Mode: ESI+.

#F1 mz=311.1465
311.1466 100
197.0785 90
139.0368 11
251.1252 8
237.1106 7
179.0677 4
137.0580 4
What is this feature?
Likely formula C14H24O6 ([M+Na]+, ion C14H24NaO6+). Estimated probability 0.99. tR 4.3 min.
Fragment ions: 137.0580 = C6H10NaO2+; 139.0368 = C5H8NaO3+; 179.0677 = C8H12NaO3+; 197.0785 = C8H14NaO4+; 237.1106 = C11H18NaO4+ (C3H6O2 lost); 251.1252 = C12H20NaO4+ (C2H4O2 lost); 311.1466 = C14H24NaO6+ precursor

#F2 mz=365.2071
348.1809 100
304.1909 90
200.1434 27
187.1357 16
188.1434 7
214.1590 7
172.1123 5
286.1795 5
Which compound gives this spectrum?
Composition C19H29N2O5+; not identified further. Estimated probability 0.98. tR 4.8 min.
Fragment ions: 172.1123 = C12H14N+; 187.1357 = C13H17N+•; 188.1434 = C13H18N+; 200.1434 = C14H18N+; 214.1590 = C15H20N+; 286.1795 = C18H24NO2+ (CH5NO3 lost); 304.1909 = C18H26NO3+ (CH3NO2 lost); 348.1809 = C19H26NO5+ (NH3 lost)

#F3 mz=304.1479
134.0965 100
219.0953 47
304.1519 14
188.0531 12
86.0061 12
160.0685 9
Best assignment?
Likely formula C16H21N3OS ([M+H]+, ion C16H22N3OS+). Estimated probability 0.95. tR 4.9 min.
Fragment ions: 86.0061 = C3H4NS+; 134.0965 = C9H12N+; 188.0531 = C11H10NS+; 219.0953 = C12H15N2S+ (C4H7NO lost)
Ranked candidates for C16H21N3OS [M+H]+: CNC(C)C(=O)N(C)C(Cc1ccccc1)c1nccs1 (in silico) (0.11); other (0.89)

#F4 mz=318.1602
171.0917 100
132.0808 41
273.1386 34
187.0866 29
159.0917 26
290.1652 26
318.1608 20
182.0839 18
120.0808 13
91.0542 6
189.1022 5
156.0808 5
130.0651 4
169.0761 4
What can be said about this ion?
Ion formula probably C20H20N3O+. Estimated probability 0.86. tR 5.2 min.
Fragment ions: 91.0542 = C7H7+; 120.0808 = C8H10N+; 130.0651 = C9H8N+; 132.0808 = C9H10N+; 156.0808 = C11H10N+; 159.0917 = C10H11N2+; 169.0761 = C11H9N2+; 171.0917 = C11H11N2+; 182.0839 = C12H10N2+•; 187.0866 = C11H11N2O+; 189.1022 = C11H13N2O+; 273.1386 = C19H17N2+ (CH3NO lost); 290.1652 = C19H20N3+ (CO lost); 318.1608 = C20H20N3O+ precursor

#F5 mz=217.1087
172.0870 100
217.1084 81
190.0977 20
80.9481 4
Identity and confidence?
Likely formula C11H12N4O ([M+H]+, ion C11H13N4O+). Estimated probability 0.94. tR 5.6 min.
Fragment ions: 172.0870 = C10H10N3+ (CH3NO lost); 190.0977 = C10H12N3O+ (HCN lost); 217.1084 = C11H13N4O+ precursor

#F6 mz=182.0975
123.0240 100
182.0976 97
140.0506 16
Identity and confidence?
Likely formula C10H12FNO ([M+H]+, ion C10H13FNO+). Likely class: Benzene and substituted derivatives. Estimated probability 0.97. tR 6.3 min.
Fragment ions: 123.0240 = C7H4FO+ (C3H9N lost); 140.0506 = C7H7FNO+ (C3H6 lost); 182.0976 = C10H13FNO+ precursor
Ranked candidates for C10H12FNO [M+H]+: 2-fluoro-N-propylbenzamide, CCCNC(=O)c1ccccc1F (0.30); 4-fluoro-N-propylbenzamide, CCCNC(=O)c1ccc(F)cc1 (0.10); other (0.60)

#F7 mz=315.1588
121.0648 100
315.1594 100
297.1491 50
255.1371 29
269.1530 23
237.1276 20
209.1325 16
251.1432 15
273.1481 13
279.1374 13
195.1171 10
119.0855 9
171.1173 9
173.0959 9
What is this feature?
Composition C19H23O4+; not identified further. Estimated probability 1.00. tR 6.4 min.
Fragment ions: 119.0855 = C9H11+; 121.0648 = C8H9O+; 171.1173 = C13H15+; 173.0959 = C12H13O+; 195.1171 = C15H15+; 209.1325 = C16H17+; 237.1276 = C17H17O+ (C2H6O3 lost); 251.1432 = C18H19O+ (CH2O2 + H2O lost); 255.1371 = C17H19O2+ (C2H4O2 lost); 269.1530 = C18H21O2+ (CH2O2 lost); 273.1481 = C17H21O3+ (C2H2O lost); 279.1374 = C19H19O2+ (2 H2O lost); 297.1491 = C19H21O3+ (H2O lost); 315.1594 = C19H23O4+ precursor

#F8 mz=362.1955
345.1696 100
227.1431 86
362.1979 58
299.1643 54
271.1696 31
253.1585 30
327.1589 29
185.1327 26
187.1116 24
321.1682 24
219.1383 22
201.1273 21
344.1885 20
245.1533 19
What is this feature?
Composition C20H28NO5+; not identified further. Estimated probability 1.00. tR 6.7 min.
Fragment ions: 185.1327 = C14H17+; 187.1116 = C13H15O+; 201.1273 = C14H17O+; 219.1383 = C14H19O2+; 227.1431 = C16H19O+; 245.1533 = C16H21O2+; 253.1585 = C18H21O+; 271.1696 = C18H23O2+ (C2H5NO3 lost); 299.1643 = C19H23O3+ (CH5NO2 lost); 321.1682 = C18H25O5+ (C2H3N lost); 327.1589 = C20H23O4+ (H2O + NH3 lost); 345.1696 = C20H25O5+ (NH3 lost); 362.1979 = C20H28NO5+ precursor

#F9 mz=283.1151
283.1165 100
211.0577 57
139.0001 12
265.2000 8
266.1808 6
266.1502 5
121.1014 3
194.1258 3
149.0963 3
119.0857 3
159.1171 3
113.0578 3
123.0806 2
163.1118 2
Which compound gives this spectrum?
Likely formula C12H20O6 ([M+Na]+, ion C12H20NaO6+). Estimated probability 0.98. tR 6.9 min.
Fragment ions: 113.0578 = C4H10NaO2+; 119.0857 = C9H11+; 121.1014 = C9H13+; 123.0806 = C8H11O+; 139.0001 = C4H4NaO4+; 149.0963 = C10H13O+; 163.1118 = C11H15O+; 211.0577 = C8H12NaO5+ (C4H8O lost); 283.1165 = C12H20NaO6+ precursor

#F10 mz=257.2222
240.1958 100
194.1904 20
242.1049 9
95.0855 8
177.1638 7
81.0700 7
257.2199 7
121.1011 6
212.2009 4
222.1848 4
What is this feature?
Likely formula C14H28N2O2 ([M+H]+, ion C14H29N2O2+). Estimated probability 0.79. tR 7.0 min.
Fragment ions: 81.0700 = C6H9+; 95.0855 = C7H11+; 121.1011 = C9H13+; 177.1638 = C13H21+ (CH8N2O2 lost); 194.1904 = C13H24N+ (CH5NO2 lost); 212.2009 = C13H26NO+ (CH3NO lost); 222.1848 = C14H24NO+ (H2O + NH3 lost); 240.1958 = C14H26NO2+ (NH3 lost); 257.2199 = C14H29N2O2+ precursor
Ranked candidates: tetradecanediamide, NC(=O)CCCCCCCCCCCCC(N)=O as [M+H]+ (0.44); 13-cyanotridecanoic acid, N#CCCCCCCCCCCCCC(=O)O as [M+NH4]+ (0.07); other (0.49)

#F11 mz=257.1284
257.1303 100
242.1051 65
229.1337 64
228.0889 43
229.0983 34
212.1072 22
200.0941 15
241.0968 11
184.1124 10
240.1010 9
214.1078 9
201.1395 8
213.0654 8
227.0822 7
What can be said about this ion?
Unknown. tR 7.4 min.

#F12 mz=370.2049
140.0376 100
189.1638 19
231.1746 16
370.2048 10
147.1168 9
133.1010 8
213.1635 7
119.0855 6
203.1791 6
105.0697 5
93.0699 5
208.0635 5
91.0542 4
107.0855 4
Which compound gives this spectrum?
Composition C19H32NO4S+; not identified further. Estimated probability 0.99. tR 9.2 min.
Fragment ions: 91.0542 = C7H7+; 93.0699 = C7H9+; 105.0697 = C8H9+; 107.0855 = C8H11+; 119.0855 = C9H11+; 133.1010 = C10H13+; 140.0376 = C3H10NO3S+; 147.1168 = C11H15+; 189.1638 = C14H21+; 203.1791 = C15H23+; 208.0635 = C7H14NO4S+; 213.1635 = C16H21+; 231.1746 = C16H23O+; 370.2048 = C19H32NO4S+ precursor

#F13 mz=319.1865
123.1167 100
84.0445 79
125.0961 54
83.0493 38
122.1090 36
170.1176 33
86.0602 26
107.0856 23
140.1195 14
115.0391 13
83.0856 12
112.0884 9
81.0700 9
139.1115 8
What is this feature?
Likely formula C14H23NO6 ([M+NH4]+, ion C14H27N2O6+). Likely class: Fatty Acyls. Another ion of the same compound would help confirm this. Estimated probability 0.90. tR 9.8 min.
Fragment ions: 81.0700 = C6H9+; 83.0493 = C5H7O+; 83.0856 = C6H11+; 84.0445 = C4H6NO+; 86.0602 = C4H8NO+; 107.0856 = C8H11+; 115.0391 = C5H7O3+; 123.1167 = C9H15+; 125.0961 = C8H13O+; 139.1115 = C9H15O+; 170.1176 = C9H16NO2+

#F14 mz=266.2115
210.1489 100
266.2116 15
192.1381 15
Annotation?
Likely formula C16H27NO2 ([M+H]+, ion C16H28NO2+). Estimated probability 0.89. tR 9.8 min.
Fragment ions: 192.1381 = C12H18NO+ (C4H10O lost); 210.1489 = C12H20NO2+ (C4H8 lost); 266.2116 = C16H28NO2+ precursor

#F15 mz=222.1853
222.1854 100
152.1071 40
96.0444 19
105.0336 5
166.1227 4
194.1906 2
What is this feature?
Likely formula C14H23NO ([M+H]+, ion C14H24NO+). Estimated probability 0.88. tR 10.3 min.
Fragment ions: 96.0444 = C5H6NO+; 105.0336 = C7H5O+; 152.1071 = C9H14NO+ (C5H10 lost); 166.1227 = C10H16NO+ (C4H8 lost); 194.1906 = C13H24N+ (CO lost); 222.1854 = C14H24NO+ precursor

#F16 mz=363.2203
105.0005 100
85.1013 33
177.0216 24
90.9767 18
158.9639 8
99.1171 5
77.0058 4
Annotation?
Likely formula C18H34O5S ([M+H]+, ion C18H35O5S+). Likely class: Carboxylic acids and derivatives. Estimated probability 0.97. tR 10.5 min.
Fragment ions: 77.0058 = C2H5OS+; 85.1013 = C6H13+; 99.1171 = C7H15+; 105.0005 = C3H5O2S+; 177.0216 = C6H9O4S+
Ranked candidates for C18H34O5S [M+H]+: CCCCCCCCCCCCOC(=O)CCS(=O)CCC(=O)O (in silico) (0.12); other (0.88)

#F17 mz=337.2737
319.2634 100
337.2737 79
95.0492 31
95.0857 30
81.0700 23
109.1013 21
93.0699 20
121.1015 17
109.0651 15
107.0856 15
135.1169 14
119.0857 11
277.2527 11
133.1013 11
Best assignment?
Composition C21H37O3+; not identified further. Estimated probability 0.99. tR 10.6 min.
Fragment ions: 81.0700 = C6H9+; 93.0699 = C7H9+; 95.0492 = C6H7O+; 95.0857 = C7H11+; 107.0856 = C8H11+; 109.0651 = C7H9O+; 109.1013 = C8H13+; 119.0857 = C9H11+; 121.1015 = C9H13+; 133.1013 = C10H13+; 135.1169 = C10H15+; 277.2527 = C19H33O+ (C2H4O2 lost); 319.2634 = C21H35O2+ (H2O lost); 337.2737 = C21H37O3+ precursor

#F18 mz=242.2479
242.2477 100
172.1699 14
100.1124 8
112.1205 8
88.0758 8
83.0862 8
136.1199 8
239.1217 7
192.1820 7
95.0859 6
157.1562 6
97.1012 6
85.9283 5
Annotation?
Composition C15H32NO+; not identified further. Estimated probability 0.91. tR 10.6 min.
Fragment ions: 83.0862 = C6H11+; 88.0758 = C4H10NO+; 95.0859 = C7H11+; 97.1012 = C7H13+; 100.1124 = C6H14N+; 172.1699 = C10H22NO+ (C5H10 lost); 242.2477 = C15H32NO+ precursor
Ranked candidates for C15H31NO [M+H]+: N-tridecylacetamide, CCCCCCCCCCCCCNC(C)=O (0.34); 8-methyl-N-pentylnonanamide, CCCCCNC(=O)CCCCCCC(C)C (0.10); octapinol, CCCC(CCC)CC1CCN(CCO)CC1 (0.08); other (0.48)

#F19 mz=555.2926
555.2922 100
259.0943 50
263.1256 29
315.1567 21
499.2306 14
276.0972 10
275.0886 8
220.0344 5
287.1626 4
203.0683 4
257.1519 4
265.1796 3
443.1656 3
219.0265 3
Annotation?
Likely formula C30H44O8 ([M+Na]+, ion C30H44NaO8+). Estimated probability 0.93. tR 10.9 min.
Fragment ions: 203.0683 = C10H12NaO3+; 219.0265 = C9H8NaO5+; 220.0344 = C9H9NaO5+•; 257.1519 = C15H22NaO2+; 259.0943 = C13H16NaO4+; 263.1256 = C13H20NaO4+; 265.1796 = C16H25O3+; 275.0886 = C13H16NaO5+; 276.0972 = C13H17NaO5+•; 287.1626 = C16H24NaO3+; 315.1567 = C17H24NaO4+; 443.1656 = C22H28NaO8+; 499.2306 = C26H36NaO8+ (C4H8 lost); 555.2922 = C30H44NaO8+ precursor

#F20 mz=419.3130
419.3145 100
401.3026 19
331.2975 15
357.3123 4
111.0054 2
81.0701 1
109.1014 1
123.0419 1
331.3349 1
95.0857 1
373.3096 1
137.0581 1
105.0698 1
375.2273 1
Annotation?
Likely formula C24H44O4 ([M+Na]+, ion C24H44NaO4+). Estimated probability 0.97. tR 10.9 min.
Fragment ions: 81.0701 = C6H9+; 95.0857 = C7H11+; 105.0698 = C8H9+; 109.1014 = C8H13+; 111.0054 = C3H4NaO3+; 123.0419 = C5H8NaO2+; 137.0581 = C6H10NaO2+; 331.2975 = C21H40NaO+ (C3H4O3 lost); 357.3123 = C23H42NaO+ (CH2O3 lost); 373.3096 = C23H42NaO2+ (CH2O2 lost); 401.3026 = C24H42NaO3+ (H2O lost); 419.3145 = C24H44NaO4+ precursor

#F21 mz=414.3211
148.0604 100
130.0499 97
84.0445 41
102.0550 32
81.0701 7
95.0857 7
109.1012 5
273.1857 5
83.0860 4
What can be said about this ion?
[M+H]+, C23H43NO5, CCCCCCCCCCCCCCCCCC(=O)NC(CCC(=O)O)C(=O)O, Glu-C18:0 [level 2] Chain isomers are possible. tR 11.1 min.
Fragment ions: 81.0701 = C6H9+; 83.0860 = C6H11+; 84.0445 = C4H6NO+; 95.0857 = C7H11+; 102.0550 = C4H8NO2+; 109.1012 = C8H13+; 130.0499 = C5H8NO3+; 148.0604 = C5H10NO4+

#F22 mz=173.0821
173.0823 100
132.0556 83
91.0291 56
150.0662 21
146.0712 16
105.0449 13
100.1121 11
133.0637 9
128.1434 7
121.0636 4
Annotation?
Composition C9H9N4+; not identified further. Estimated probability 0.93. tR 11.7 min.
Fragment ions: 91.0291 = C5H3N2+ (C4H6N2 lost); 105.0449 = C6H5N2+ (C3H4N2 lost); 132.0556 = C7H6N3+ (C2H3N lost); 133.0637 = C7H7N3+•; 146.0712 = C8H8N3+ (HCN lost); 173.0823 = C9H9N4+ precursor

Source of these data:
Source given for the study: environmental samples
Instrument: Q Exactive
Method: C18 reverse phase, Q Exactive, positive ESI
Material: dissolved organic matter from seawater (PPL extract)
Extract: solid phase extraction (PPL), methanol
Title: Lab ETNP 2017 and 2018
